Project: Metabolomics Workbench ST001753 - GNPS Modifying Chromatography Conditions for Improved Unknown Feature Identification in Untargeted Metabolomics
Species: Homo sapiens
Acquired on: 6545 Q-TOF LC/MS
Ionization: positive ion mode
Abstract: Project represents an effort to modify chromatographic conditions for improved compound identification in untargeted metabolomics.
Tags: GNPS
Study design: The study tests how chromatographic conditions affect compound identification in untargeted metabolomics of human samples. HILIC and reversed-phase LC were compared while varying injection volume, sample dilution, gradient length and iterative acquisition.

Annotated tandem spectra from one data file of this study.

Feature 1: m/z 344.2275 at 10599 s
**+++ (>30%)** 45.034 [C2H5O+],45.046,89.059 [C4H9O2+],133.086 [C6H13O3+]
**++ (5-30%)** 71.085 [C5H11+],81.071 [C6H9+],88.076,101.057,116.051,121.049 [C4H9O4+],123.041,157.119,177.111 [C8H17O4+ (C6H17NO4 lost)],224.082,309.192 [C14H29O7+ (H2O + NH3 lost)]
**+ (<5%)** 73.982,227.210,327.197
Assignment: heptaethylene glycol, OCCOCCOCCOCCOCCOCCOCCO; C14H30O8, [M+NH4]+. No standard was run. Likely class: Organooxygen compounds. Estimated probability 0.94.
Chance of each structure for C14H30O8 [M+NH4]+: 0.94 heptaethylene glycol, OCCOCCOCCOCCOCCOCCOCCO; 0.06 none of these

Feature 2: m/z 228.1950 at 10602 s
**+++ (>30%)** 55.055 [C4H7+ (C9H19NO2 lost)],67.052,69.070 [C5H9+ (C8H17NO2 lost)],81.071 [C6H9+ (C7H17NO2 lost)],95.084
**++ (5-30%)** 56.049 [C3H6N+ (C10H20O2 lost)],83.086 [C6H11+ (C7H15NO2 lost)],97.100,109.100 [C8H13+ (C5H13NO2 lost)],127.093,147.115,175.146,228.193
**+ (<5%)** 81.091
Assignment: Composition C13H26NO2+; not identified further. Estimated probability 1.00.

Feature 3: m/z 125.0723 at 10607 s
**+++ (>30%)** 42.035 [C2H4N+ (C4H5NO lost)],43.019 [C2H3O+ (C4H6N2 lost)],84.044 [C4H6NO+ (C2H3N lost)],125.071 [C6H9N2O+ (precursor)]
**++ (5-30%)** 41.039 [C3H5+ (C3H4N2O lost)],43.038,67.018 [C4H3O+ (C2H6N2 lost)],107.059 [C6H7N2+ (H2O lost)],108.080,110.086
**+ (<5%)** 67.037
Assignment: Composition C6H9N2O+; not identified further. Estimated probability 0.92.

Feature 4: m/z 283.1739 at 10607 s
**+++ (>30%)** 45.034 [C2H5O+],89.060 [C4H9O2+ (C8H18O5 lost)]
**++ (5-30%)** 83.085 [C6H11+],123.116 [C9H15+ (C3H12O7 lost)],133.084,151.074,177.086,225.076
**+ (<5%)** 45.057,58.066
Assignment: Hexaethylene glycol, OCCOCCOCCOCCOCCOCCO; C12H26O7, [M+H]+. No standard was run. Likely class: Organooxygen compounds. Estimated probability 0.95.
Chance of each structure for C12H26O7 [M+H]+: 0.95 Hexaethylene glycol, OCCOCCOCCOCCOCCOCCO; 0.05 none of these

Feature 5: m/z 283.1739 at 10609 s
**+++ (>30%)** 45.034 [C2H5O+],89.059 [C4H9O2+ (C8H18O5 lost)]
**++ (5-30%)** 69.034 [C4H5O+],81.070 [C6H9+],95.086 [C7H11+ (C5H16O7 lost)],113.060 [C6H9O2+ (C6H18O5 lost)],177.087,236.124,237.008
**+ (<5%)** 133.084,229.196
Assignment: Hexaethylene glycol, OCCOCCOCCOCCOCCOCCO; C12H26O7, [M+H]+. No standard was run. Likely class: Organooxygen compounds. Estimated probability 0.94.
Chance of each structure for C12H26O7 [M+H]+: 0.94 Hexaethylene glycol, OCCOCCOCCOCCOCCOCCO; 0.06 none of these

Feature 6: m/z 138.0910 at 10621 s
**+++ (>30%)** 121.088 [C8H11N+•],138.091 [C8H12NO+ (precursor)]
**++ (5-30%)** 95.072,96.081 [C6H10N+ (C2H2O lost)],108.080 [C7H10N+ (CH2O lost)],120.079,123.077
**+ (<5%)** 43.017 [C2H3O+ (C6H9N lost)],77.038,80.048,94.065,97.076
Assignment: C8H12NO+; most likely C8H11NO as [M+H]+. No structure assigned. Estimated probability 0.73.
Chance of each structure: 0.25 2,4,6-Trimethylpyridine 1-oxide, Cc1cc(C)[n+]([O-])c(C)c1 as [M+H]+; 0.13 1-hydroxy-2,4,5-trimethylpyridin-1-ium, Cc1cc(C)[n+](O)cc1C as [M]+; 0.09 1-hydroxy-2,3,6-trimethylpyridin-1-ium, Cc1ccc(C)[n+](O)c1C as [M]+; 0.07 1-hydroxy-2,3,4-trimethylpyridin-1-ium, Cc1cc[n+](O)c(C)c1C as [M]+; 0.04 2,3,5-trimethyl-1-oxidopyridin-1-ium, Cc1cc(C)c(C)[n+]([O-])c1 as [M+H]+; 0.42 none of these

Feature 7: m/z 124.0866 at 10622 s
**+++ (>30%)** 42.034 [C2H4N+ (C4H6N2 lost)],83.060 [C4H7N2+ (C2H3N lost)],124.086 [C6H10N3+ (precursor)]
**++ (5-30%)** 43.018,106.064,107.061 [C6H7N2+ (NH3 lost)]
**+ (<5%)** 91.040
Assignment: Composition C6H10N3+; not identified further. Estimated probability 1.00.

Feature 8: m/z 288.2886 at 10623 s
**+++ (>30%)** 57.071 [C4H9+],88.075,106.086,288.289 [C17H38NO2+ (precursor)]
**++ (5-30%)** 43.018 [C2H3O+],45.032,45.045,62.060,71.068,71.085 [C5H11+],85.101 [C6H13+],87.044 [C4H7O2+],116.071
**+ (<5%)** 106.116,127.146,228.230,246.130
Assignment: Composition C17H38NO2+; not identified further. Estimated probability 1.00.

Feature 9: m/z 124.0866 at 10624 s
**+++ (>30%)** 42.034 [C2H4N+ (C4H6N2 lost)],83.060 [C4H7N2+ (C2H3N lost)],124.087 [C6H10N3+ (precursor)]
**++ (5-30%)** 107.060 [C6H7N2+ (NH3 lost)]
**+ (<5%)** 77.038
Assignment: Composition C6H10N3+; not identified further. Estimated probability 1.00.

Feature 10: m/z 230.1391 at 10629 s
**+++ (>30%)** 230.139 [C12H16N5+ (precursor)]
**++ (5-30%)** 42.033 [C2H4N+ (C10H12N4 lost)],82.065 [C5H8N+ (C7H8N4 lost)],107.063,124.087 [C6H10N3+ (C6H6N2 lost)],148.087 [C8H10N3+ (C4H6N2 lost)],189.102
**+ (<5%)** 57.070 [C4H9+ (C8H7N5 lost)],62.057,67.055,120.025,172.086 [C10H10N3+ (C2H6N2 lost)],189.114 [C10H13N4+ (C2H3N lost)],213.112
Assignment: Composition C12H16N5+; not identified further. Likely class: Diazines. Estimated probability 0.94.

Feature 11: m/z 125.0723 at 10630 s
**+++ (>30%)** 42.034 [C2H4N+ (C4H5NO lost)],83.059 [C4H7N2+ (C2H2O lost)],84.044 [C4H6NO+ (C2H3N lost)]
**++ (5-30%)** 41.039 [C3H5+ (C3H4N2O lost)],43.032,79.052,80.051,92.047,125.069
**+ (<5%)** 67.018,107.060 [C6H7N2+ (H2O lost)]
Assignment: Composition C6H9N2O+; not identified further. Estimated probability 0.91.

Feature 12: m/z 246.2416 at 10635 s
**+++ (>30%)** 88.076,246.241 [C14H32NO2+ (precursor)]
**++ (5-30%)** 41.039 [C3H5+],43.053 [C3H7+],81.069 [C6H9+ (C8H23NO2 lost)],131.082,163.092,228.231 [C14H30NO+ (H2O lost)]
Assignment: Composition C14H32NO2+; not identified further. Likely class: Fatty Acyls. Estimated probability 1.00.
